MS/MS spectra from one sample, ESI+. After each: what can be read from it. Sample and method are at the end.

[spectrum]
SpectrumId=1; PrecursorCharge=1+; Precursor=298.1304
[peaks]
95.0856; 999 (C7H11+)
112.0397; 219 (C5H6NO2+ (C9H14O4 lost))
140.0352; 257 (C6H6NO3+ (C8H14O3 lost))
158.0450; 212 (C6H8NO4+ (C8H12O2 lost))
172.0610; 441 (C7H10NO4+ (C7H10O2 lost))
234.1137; 156 (C13H16NO3+ (CH2O2 + H2O lost))
252.1236; 2375 (C13H18NO4+ (CH2O2 lost))
253.1288; 271
280.1183; 446 (C14H18NO5+ (H2O lost))
298.1292; 10000 (C14H20NO6+ (precursor))
-> Best ion formula, uncertain: C14H20NO6+. Estimated probability 0.51. RT = 3.3 min

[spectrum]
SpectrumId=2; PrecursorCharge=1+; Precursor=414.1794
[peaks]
166.0514; 4233
206.1580; 3948
214.1062; 2910 (C11H14F2NO+)
260.1366; 3818 (C12H17F3N3+ (C11H6O lost))
276.8948; 2961
278.1401; 5508
324.1483; 10000 (C19H19FN3O+ (C4H4F2 lost))
396.1686; 7090 (C23H21F3N3+ (H2O lost))
397.1597; 3506
402.4006; 3013
-> Level 4: C23H22F3N3O | [M+H]+. RT = 2.9 min

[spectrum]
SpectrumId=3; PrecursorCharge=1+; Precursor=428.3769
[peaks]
120.1038; 392 (C5H14NO2+)
309.2783; 8599 (C20H37O2+ (C5H13NO2 lost))
310.2839; 1752
428.3739; 10000 (C25H50NO4+ (precursor))
-> The ion is C25H50NO4+. Estimated probability 0.99. RT = 6.2 min.
Ranked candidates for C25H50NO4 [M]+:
  0.24 CCCCCCCCC=CCCCCCCCC(=O)OCC[N+](C)(CCO)CCO
  0.05 CCCCCCCCCCCCCCCC(CC(=O)OCC[N+](C)(C)C)OC(C)=O (in silico)
  0.71 not listed

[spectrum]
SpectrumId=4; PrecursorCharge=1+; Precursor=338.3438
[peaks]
97.0646; 169
97.1020; 424 (C7H13+)
100.0805; 211
135.1177; 187 (C10H15+)
142.1231; 182 (C8H16NO+ (C14H28 lost))
170.1541; 215 (C10H20NO+ (C12H24 lost))
303.3030; 668 (C22H39+ (H2O + NH3 lost))
321.3163; 1436 (C22H41O+ (NH3 lost))
322.3172; 325
338.3429; 10000 (C22H44NO+ (precursor))
-> Level 3: C22H43NO | [M+H]+ | FA 22:1 amide or isomer. RT = 8.4 min

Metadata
Sample origin: Homo sapiens
Instrument: maXis
Extract: ethanol-water 1:1
Clinical group: healthy
Material: facial skin swab
Method: C18 reverse phase, ESI positive, maXis
Dataset: Shiseido skin samples
MassIVE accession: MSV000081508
